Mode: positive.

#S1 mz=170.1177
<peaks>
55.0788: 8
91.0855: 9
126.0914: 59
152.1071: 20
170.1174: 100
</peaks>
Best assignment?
Ion formula C9H16NO2+; adduct and structure open. RT = 4 s.
Peaks: 170.1174 = precursor; 152.1071 = C9H14NO+; 126.0914 = C7H12NO+

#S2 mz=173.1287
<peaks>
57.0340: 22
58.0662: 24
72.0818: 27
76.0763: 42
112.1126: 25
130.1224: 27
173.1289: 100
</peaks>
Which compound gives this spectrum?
Ion formula C8H17N2O2+; adduct and structure open. RT = 6 s.
Peaks: 173.1289 = precursor; 130.1224 = C7H16NO+; 112.1126 = C7H14N+; 76.0763 = C3H10NO+; 72.0818 = C4H10N+; 58.0662 = C3H8N+; 57.0340 = C3H5O+

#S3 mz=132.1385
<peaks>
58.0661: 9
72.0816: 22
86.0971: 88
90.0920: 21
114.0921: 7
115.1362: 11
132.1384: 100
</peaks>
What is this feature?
Ion formula C7H18NO+; adduct and structure open. Likely class: Organonitrogen compounds. RT = 7 s.
Peaks: 132.1384 = precursor; 90.0920 = C4H12NO+; 86.0971 = C5H12N+; 72.0816 = C4H10N+; 58.0661 = C3H8N+

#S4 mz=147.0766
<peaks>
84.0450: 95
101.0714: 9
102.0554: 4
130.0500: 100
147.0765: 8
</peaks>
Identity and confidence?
C5H10N2O3, seen as [M+H]+; assigned to Glutamine, NC(=O)CCC(N)C(=O)O. RT = 10 s.
Structure candidates for C5H10N2O3 [M+H]+, most likely first: Glutamine, NC(=O)CCC(N)C(=O)O 0.91; something else 0.09
Peaks: 147.0765 = precursor; 130.0500 = C5H8NO3+; 102.0554 = C4H8NO2+; 101.0714 = C4H9N2O+; 84.0450 = C4H6NO+

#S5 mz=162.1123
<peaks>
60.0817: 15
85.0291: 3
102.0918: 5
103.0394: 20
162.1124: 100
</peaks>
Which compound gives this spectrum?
Ion formula C7H16NO3+; adduct and structure open. RT = 11 s.
Peaks: 162.1124 = precursor; 103.0394 = C4H7O3+; 102.0918 = C5H12NO+; 85.0291 = C4H5O2+; 60.0817 = C3H10N+

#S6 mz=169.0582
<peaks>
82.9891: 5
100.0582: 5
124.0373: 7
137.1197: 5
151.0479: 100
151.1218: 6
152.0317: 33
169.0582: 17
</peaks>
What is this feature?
C5H10N2O3, seen as [M+Na]+; assigned to Glutamine, NC(=O)CCC(N)C(=O)O. Likely class: Carboxylic acids and derivatives. RT = 12 s.
Structure candidates for C5H10N2O3 [M+Na]+, most likely first: Glutamine, NC(=O)CCC(N)C(=O)O 0.93; something else 0.07
Peaks: 169.0582 = precursor; 152.0317 = C5H7NNaO3+; 151.0479 = C5H8N2NaO2+; 124.0373 = C4H7NNaO2+

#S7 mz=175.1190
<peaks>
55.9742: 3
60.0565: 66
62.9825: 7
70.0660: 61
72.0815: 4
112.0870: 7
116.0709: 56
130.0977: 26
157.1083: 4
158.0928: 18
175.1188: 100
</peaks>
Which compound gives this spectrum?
Level 2: Arginine | C6H14N4O2 | [M+H]+ | N=C(N)NCCCC(N)C(=O)O. RT = 16 s.
Peaks: 175.1188 = precursor; 158.0928 = C6H12N3O2+; 157.1083 = C6H13N4O+; 130.0977 = C5H12N3O+; 116.0709 = C5H10NO2+ (*CCCC(N)C(=O)O); 112.0870 = C5H10N3+; 72.0815 = C4H10N+; 70.0660 = C4H8N+

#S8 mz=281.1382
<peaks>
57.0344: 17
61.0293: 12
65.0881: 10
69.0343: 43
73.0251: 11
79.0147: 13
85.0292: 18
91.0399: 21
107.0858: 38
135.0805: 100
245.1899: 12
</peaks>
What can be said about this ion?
Ion formula C15H21O5+; adduct and structure open. RT = 30 s.
Structure candidates for C15H22O6 [M+H-H2O]+, most likely first: Cc1ccc(C2OC(CO)C(O)C(C(O)CO)O2)cc1C 0.27; Cc1ccc(C2OCC(O)C(C(O)C(O)CO)O2)cc1C 0.09; Cc1ccc(C2OCC(O)C(C(O)C(O)CO)O2)c(C)c1 0.07; something else 0.57
Peaks: 135.0805 = C9H11O+; 107.0858 = C8H11+; 91.0399 = C3H7O3+; 85.0292 = C4H5O2+; 69.0343 = C4H5O+; 61.0293 = C2H5O2+; 57.0344 = C3H5O+

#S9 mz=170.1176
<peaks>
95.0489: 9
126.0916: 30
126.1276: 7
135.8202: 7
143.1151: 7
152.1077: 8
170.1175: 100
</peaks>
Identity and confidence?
Ion formula C9H16NO2+; adduct and structure open. RT = 49 s.
Peaks: 170.1175 = precursor; 152.1077 = C9H14NO+; 126.1276 = C8H16N+; 126.0916 = C7H12NO+; 95.0489 = C6H7O+

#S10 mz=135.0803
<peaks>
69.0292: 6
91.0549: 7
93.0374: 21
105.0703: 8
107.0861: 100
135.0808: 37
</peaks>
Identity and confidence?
Ion formula C9H11O+; adduct and structure open. May be an in-source fragment. RT = 50 s.
Peaks: 135.0808 = precursor; 107.0861 = C8H11+; 105.0703 = C8H9+; 91.0549 = C7H7+

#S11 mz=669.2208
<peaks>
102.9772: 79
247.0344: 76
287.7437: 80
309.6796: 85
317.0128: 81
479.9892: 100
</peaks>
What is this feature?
Unknown. RT = 64 s

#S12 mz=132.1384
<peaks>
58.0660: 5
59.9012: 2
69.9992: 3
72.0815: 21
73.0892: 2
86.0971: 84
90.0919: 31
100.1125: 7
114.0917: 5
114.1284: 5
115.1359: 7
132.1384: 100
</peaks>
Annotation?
Ion formula C7H18NO+; adduct and structure open. RT = 83 s.
Peaks: 132.1384 = precursor; 114.1284 = C7H16N+; 100.1125 = C6H14N+; 90.0919 = C4H12NO+; 86.0971 = C5H12N+; 72.0815 = C4H10N+; 58.0660 = C3H8N+

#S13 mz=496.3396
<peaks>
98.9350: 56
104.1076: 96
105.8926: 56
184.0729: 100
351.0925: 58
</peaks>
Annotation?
Lipid: LPC 16:0 (C24H50NO7P, [M+H]+). The spectrum gives chain length, not branching or attachment site. RT = 84 s.
Peaks: 184.0729 = C9H12O4+•; 104.1076 = C5H14NO+

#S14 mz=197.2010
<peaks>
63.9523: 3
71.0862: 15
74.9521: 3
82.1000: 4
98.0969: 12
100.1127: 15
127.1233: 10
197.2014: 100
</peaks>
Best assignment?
Ion formula C12H25N2+; adduct and structure open. RT = 98 s.
Peaks: 197.2014 = precursor; 127.1233 = C7H15N2+; 100.1127 = C6H14N+; 98.0969 = C6H12N+; 71.0862 = C5H11+

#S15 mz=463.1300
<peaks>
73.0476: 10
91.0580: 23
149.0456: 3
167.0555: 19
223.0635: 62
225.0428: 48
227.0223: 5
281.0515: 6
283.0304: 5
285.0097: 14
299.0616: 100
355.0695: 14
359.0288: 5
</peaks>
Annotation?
Best ion formula, uncertain: C23H22F3N2O3S+. Likely class: Organooxygen compounds. RT = 113 s.
Peaks: 355.0695 = C19H10F3N2O2+; 299.0616 = C16H13NO3S+•; 91.0580 = C4H11S+

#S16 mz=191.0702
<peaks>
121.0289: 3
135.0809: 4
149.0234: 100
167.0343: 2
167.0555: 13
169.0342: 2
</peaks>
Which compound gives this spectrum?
Ion formula C11H11O3+; adduct and structure open. RT = 154 s.
Peaks: 149.0234 = C8H5O3+; 135.0809 = C9H11O+

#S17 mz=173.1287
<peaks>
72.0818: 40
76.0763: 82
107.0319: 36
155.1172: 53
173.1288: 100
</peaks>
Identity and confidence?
Ion formula C8H17N2O2+; adduct and structure open. RT = 166 s.
Peaks: 173.1288 = precursor; 76.0763 = C3H10NO+; 72.0818 = C4H10N+

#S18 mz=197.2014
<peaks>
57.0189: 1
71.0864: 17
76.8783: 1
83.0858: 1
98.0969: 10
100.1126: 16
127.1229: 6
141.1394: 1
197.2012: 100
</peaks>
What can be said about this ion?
Ion formula C12H25N2+; adduct and structure open. RT = 221 s.
Peaks: 197.2012 = precursor; 141.1394 = C8H17N2+; 127.1229 = C7H15N2+; 100.1126 = C6H14N+; 98.0969 = C6H12N+; 83.0858 = C6H11+; 71.0864 = C5H11+

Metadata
Source: Homo sapiens
Instrument: Thermo Scientific Q Exactive Orbitrap
Clinical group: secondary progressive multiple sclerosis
Material: cerebrospinal fluid
Method: lipidomics positive mode
Time: 6 months after transplantation
Treatment: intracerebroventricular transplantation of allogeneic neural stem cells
Sample metadata: time group: FU6
Study: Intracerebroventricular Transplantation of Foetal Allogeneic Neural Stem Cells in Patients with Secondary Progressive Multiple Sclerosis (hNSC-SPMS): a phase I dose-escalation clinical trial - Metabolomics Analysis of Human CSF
